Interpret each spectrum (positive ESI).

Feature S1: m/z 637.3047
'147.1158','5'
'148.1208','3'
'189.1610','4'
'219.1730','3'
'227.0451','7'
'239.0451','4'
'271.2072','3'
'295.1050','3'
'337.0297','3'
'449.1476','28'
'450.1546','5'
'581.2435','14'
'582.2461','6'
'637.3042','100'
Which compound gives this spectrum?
No annotation. Retention 707 s.

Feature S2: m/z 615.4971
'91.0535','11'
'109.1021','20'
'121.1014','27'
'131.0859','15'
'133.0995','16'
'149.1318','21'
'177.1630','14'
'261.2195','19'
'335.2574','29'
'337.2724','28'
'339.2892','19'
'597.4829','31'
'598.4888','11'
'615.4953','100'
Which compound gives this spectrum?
Likely formula C39H66O5 ([M+H]+, ion C39H67O5+). Likely class: Glycerolipids. Retention 750 s.

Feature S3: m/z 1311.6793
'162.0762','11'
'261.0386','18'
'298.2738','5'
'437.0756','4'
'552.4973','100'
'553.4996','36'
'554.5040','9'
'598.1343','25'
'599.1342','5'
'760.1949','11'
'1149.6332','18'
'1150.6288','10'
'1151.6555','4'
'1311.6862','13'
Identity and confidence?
Unknown. Retention 607 s.

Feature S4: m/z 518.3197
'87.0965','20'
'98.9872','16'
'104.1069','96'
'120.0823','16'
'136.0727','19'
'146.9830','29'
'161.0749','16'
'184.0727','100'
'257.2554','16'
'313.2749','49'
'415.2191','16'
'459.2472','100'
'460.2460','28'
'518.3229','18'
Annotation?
Ion formula C24H50NNaO7P+; adduct and structure open. Likely class: Glycerophospholipids. Retention 527 s.

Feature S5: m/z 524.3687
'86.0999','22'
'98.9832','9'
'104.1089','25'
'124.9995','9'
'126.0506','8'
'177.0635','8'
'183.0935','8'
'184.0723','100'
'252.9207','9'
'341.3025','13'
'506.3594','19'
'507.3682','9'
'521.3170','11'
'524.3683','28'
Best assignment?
Assigned ions: 506.3594 C26H53NO6P+, 341.3025 C21H41O3+, 184.0723 C5H15NO4P+, 124.9995 C2H6O4P+, 98.9832 H4O4P+. Ion formula C26H55NO7P+; adduct and structure open. Likely class: Glycerophospholipids. Retention 572 s.

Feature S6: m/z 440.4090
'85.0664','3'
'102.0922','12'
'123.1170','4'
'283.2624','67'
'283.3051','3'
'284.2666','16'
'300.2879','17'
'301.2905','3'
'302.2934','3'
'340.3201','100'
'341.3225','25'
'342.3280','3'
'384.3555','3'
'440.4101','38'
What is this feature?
Likely formula C27H53NO3 ([M+H]+, ion C27H54NO3+). Retention 570 s.
Structure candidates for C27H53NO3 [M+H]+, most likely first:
0.20 CCCCCCCCCCCCCCCC(=O)OCCN1C(C)(C)CC(O)CC1(C)C (in silico)
0.80 not listed

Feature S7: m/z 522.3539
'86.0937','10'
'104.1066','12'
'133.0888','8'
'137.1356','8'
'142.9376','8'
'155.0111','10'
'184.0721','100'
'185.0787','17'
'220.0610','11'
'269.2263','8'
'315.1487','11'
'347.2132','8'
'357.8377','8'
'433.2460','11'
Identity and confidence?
Lipid: LPC 18:1 (C26H52NO7P, [M+H]+). Retention 533 s.

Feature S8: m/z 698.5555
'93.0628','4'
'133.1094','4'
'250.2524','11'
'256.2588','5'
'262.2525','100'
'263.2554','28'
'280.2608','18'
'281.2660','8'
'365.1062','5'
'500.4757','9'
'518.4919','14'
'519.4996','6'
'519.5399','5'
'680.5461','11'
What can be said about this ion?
Fragment formulas: 680.5461 C40H74NO7+, 518.4919 C34H64NO2+, 280.2608 C18H34NO+, 262.2525 C18H32N+, 250.2524 C17H32N+. Likely formula C40H75NO8 ([M+H]+, ion C40H76NO8+). Likely class: Sphingolipids. Retention 771 s.

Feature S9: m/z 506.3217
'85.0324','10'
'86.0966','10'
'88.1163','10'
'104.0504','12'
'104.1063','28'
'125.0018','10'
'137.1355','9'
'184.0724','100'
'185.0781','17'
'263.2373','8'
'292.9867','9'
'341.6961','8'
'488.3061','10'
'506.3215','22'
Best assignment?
Main product ions: 184.0724 C5H15NO4P+, 104.1063 C5H14NO+, 104.0504 C7H6N+, 86.0966 C5H12N+. LPC 17:2, C25H48NO7P, [M+H]+; lysophosphatidylcholine by its class-specific fragments. Double-bond position and branching are not determined. Retention 494 s.

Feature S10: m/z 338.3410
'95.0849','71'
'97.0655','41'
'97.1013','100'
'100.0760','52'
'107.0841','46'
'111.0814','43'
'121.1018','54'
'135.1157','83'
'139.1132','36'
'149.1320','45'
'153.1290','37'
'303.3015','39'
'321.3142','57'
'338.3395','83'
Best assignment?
Peaks explained: 135.1157 C10H15+, 97.1013 C7H13+. Ion formula C22H44NO+; adduct and structure open. Likely class: Fatty Acyls. Retention 739 s.

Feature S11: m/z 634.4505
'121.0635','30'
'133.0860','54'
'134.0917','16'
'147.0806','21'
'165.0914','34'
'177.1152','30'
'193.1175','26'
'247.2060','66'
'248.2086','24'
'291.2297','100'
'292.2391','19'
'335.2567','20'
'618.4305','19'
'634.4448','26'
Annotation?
Ion formula C33H64NO10+; adduct and structure open. Likely class: Phenol ethers. Retention 571 s.

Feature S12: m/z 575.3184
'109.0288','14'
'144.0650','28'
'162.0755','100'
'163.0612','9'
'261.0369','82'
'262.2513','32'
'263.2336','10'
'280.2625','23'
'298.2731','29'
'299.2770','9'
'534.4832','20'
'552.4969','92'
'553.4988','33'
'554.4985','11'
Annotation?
Not annotated. Retention 630 s.

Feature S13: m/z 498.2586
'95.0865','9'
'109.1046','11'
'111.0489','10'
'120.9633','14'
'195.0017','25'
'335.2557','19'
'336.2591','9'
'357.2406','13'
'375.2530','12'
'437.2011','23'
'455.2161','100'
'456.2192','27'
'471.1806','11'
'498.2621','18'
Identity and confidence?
Ion formula C23H42NNaO7P+; adduct and structure open. Likely class: Glycerophospholipids. Retention 489 s.

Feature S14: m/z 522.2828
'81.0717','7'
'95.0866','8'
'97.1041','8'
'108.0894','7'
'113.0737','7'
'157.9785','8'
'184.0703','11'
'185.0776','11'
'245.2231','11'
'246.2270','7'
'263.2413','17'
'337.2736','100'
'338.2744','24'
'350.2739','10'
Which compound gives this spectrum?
Ion formula C24H45NO9P+; adduct and structure open. Likely class: Glycerophospholipids. Retention 500 s.

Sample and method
Species: Solanum tuberosum
MS platform: maXis Impact
Run details: material: potato tuber; strain: Mountain Rose; flesh color: Red; treatment: Baked; method: C18 reversed-phase, positive polarity, maXis Impact
Data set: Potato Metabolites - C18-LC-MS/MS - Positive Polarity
